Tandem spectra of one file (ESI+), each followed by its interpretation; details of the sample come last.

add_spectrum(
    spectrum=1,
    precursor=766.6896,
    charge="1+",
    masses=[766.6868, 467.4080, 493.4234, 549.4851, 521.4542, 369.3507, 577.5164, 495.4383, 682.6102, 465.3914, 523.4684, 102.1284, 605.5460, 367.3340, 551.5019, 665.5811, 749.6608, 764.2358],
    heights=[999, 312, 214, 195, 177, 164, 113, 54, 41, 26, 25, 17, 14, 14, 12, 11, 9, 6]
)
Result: Level 3: TG 44:1 | C47H88O6 | [M+NH4]+. Only the total of carbons and double bonds is known. RT = 9.9 min.
Peak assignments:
102.1284 C6H16N+
367.3340 C27H43+
369.3507 C27H45+
465.3914 C29H53O4+
467.4080 C29H55O4+
493.4234 C31H57O4+
495.4383 C31H59O4+
521.4542 C33H61O4+
523.4684 C33H63O4+
549.4851 C35H65O4+
577.5164 C37H69O4+
605.5460 C39H73O4+
682.6102 C45H80NO3+ (C2H12O3 lost)
766.6868 C47H92NO6+ precursor

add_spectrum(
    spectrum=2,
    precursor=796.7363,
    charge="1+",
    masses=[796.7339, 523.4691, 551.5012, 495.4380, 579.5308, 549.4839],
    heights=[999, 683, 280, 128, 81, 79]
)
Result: [M+NH4]+ of TG 46:0, C49H94O6 (rule-based lipid annotation). RT = 10.4 min.
Peak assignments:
495.4380 C31H59O4+
523.4691 C33H63O4+
551.5012 C35H67O4+
579.5308 C37H71O4+
796.7339 C49H98NO6+ precursor

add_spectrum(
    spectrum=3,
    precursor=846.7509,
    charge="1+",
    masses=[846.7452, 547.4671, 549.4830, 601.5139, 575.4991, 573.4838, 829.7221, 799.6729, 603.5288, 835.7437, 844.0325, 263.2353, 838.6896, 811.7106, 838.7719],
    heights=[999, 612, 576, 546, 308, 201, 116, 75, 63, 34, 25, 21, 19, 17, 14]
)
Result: Lipid: TG 50:3 (C53H96O6, [M+NH4]+). RT = 10.2 min.
Peak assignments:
547.4671 C35H63O4+
549.4830 C35H65O4+
573.4838 C37H65O4+
575.4991 C37H67O4+
601.5139 C39H69O4+
603.5288 C39H71O4+
829.7221 C53H97O6+ (NH3 lost)
846.7452 C53H100NO6+ precursor

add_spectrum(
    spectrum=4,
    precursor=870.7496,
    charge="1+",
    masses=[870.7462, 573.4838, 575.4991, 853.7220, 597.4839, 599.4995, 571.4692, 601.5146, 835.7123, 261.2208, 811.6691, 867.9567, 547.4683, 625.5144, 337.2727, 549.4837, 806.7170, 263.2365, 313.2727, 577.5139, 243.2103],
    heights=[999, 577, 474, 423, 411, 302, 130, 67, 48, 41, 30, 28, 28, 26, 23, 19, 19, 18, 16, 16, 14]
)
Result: Level 3: TG 52:5 | C55H96O6 | [M+NH4]+. Only the total of carbons and double bonds is known. RT = 10.1 min.
Peak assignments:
261.2208 C18H29O+
547.4683 C35H63O4+
571.4692 C37H63O4+
573.4838 C37H65O4+
575.4991 C37H67O4+
597.4839 C39H65O4+
599.4995 C39H67O4+
601.5146 C39H69O4+
625.5144 C41H69O4+
835.7123 C55H95O5+ (H2O + NH3 lost)
853.7220 C55H97O6+ (NH3 lost)
870.7462 C55H100NO6+ precursor

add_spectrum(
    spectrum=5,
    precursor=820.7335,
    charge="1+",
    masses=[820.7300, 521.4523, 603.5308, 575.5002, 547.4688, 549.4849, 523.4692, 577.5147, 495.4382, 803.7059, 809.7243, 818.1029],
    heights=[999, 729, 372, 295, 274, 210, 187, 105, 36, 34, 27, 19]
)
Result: [M+NH4]+ of TG 48:2, C51H94O6 (rule-based lipid annotation). Only the total of carbons and double bonds is known. RT = 10.1 min.
Peak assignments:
495.4382 C31H59O4+
521.4523 C33H61O4+
523.4692 C33H63O4+
547.4688 C35H63O4+
549.4849 C35H65O4+
575.5002 C37H67O4+
577.5147 C37H69O4+
603.5308 C39H71O4+
803.7059 C51H95O6+ (NH3 lost)
820.7300 C51H98NO6+ precursor

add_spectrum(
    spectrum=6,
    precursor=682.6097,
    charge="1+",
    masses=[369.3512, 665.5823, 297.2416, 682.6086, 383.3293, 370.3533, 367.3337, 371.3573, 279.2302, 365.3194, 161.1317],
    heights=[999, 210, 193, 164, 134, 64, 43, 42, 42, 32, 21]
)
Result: Lipid CE 18:2;O (C45H76O3, [M+NH4]+); chains and positions are not fixed. RT = 9.7 min.
Peak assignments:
279.2302 C18H31O2+
297.2416 C18H33O3+
367.3337 C27H43+
369.3512 C27H45+
383.3293 C27H43O+
665.5823 C45H77O3+ (NH3 lost)
682.6086 C45H80NO3+ precursor

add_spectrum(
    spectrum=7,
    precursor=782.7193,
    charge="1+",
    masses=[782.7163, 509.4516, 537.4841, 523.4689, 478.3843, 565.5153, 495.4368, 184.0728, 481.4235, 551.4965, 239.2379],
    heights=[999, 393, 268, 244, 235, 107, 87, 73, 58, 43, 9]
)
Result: Lipid: TG 45:0 (C48H92O6, [M+NH4]+). Sum composition; the individual chains are not resolved. RT = 10.2 min.
Peak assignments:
481.4235 C30H57O4+
495.4368 C31H59O4+
509.4516 C32H61O4+
523.4689 C33H63O4+
537.4841 C34H65O4+
565.5153 C36H69O4+
782.7163 C48H96NO6+ precursor

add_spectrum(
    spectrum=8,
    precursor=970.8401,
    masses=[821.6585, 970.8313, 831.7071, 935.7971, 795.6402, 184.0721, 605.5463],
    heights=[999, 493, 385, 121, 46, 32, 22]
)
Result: Not annotated. RT = 9.7 min

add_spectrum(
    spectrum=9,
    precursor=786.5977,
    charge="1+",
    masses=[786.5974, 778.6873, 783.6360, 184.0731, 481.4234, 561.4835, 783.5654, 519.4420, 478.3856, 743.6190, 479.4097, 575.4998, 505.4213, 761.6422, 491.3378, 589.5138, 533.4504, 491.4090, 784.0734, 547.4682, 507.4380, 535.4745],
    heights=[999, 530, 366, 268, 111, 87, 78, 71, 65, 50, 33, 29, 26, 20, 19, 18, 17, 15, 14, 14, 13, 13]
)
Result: Fragments are those of a phosphatidylcholine. Mass fits PC 36:2, C44H84NO8P, as [M+H]+. Sum composition; the individual chains are not resolved. RT = 9.8 min.
Peak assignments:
184.0731 C5H15NO4P+
479.4097 C30H55O4+
481.4234 C30H57O4+
505.4213 C32H57O4+
519.4420 C33H59O4+
561.4835 C36H65O4+
575.4998 C37H67O4+
786.5974 C44H85NO8P+ precursor

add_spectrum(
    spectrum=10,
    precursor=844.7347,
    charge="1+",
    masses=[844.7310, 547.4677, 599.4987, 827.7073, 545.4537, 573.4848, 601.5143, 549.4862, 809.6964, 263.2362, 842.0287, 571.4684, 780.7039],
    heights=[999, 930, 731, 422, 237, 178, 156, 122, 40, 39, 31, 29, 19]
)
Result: triacylglycerol; TG 50:4; C53H94O6; [M+NH4]+. Sum composition; the individual chains are not resolved. RT = 10.0 min.
Peak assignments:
263.2362 C18H31O+
545.4537 C35H61O4+
547.4677 C35H63O4+
549.4862 C35H65O4+
573.4848 C37H65O4+
599.4987 C39H67O4+
601.5143 C39H69O4+
809.6964 C53H93O5+ (H2O + NH3 lost)
827.7073 C53H95O6+ (NH3 lost)
844.7310 C53H98NO6+ precursor

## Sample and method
Organism or sample type: Homo sapiens
Material: plasma
Study: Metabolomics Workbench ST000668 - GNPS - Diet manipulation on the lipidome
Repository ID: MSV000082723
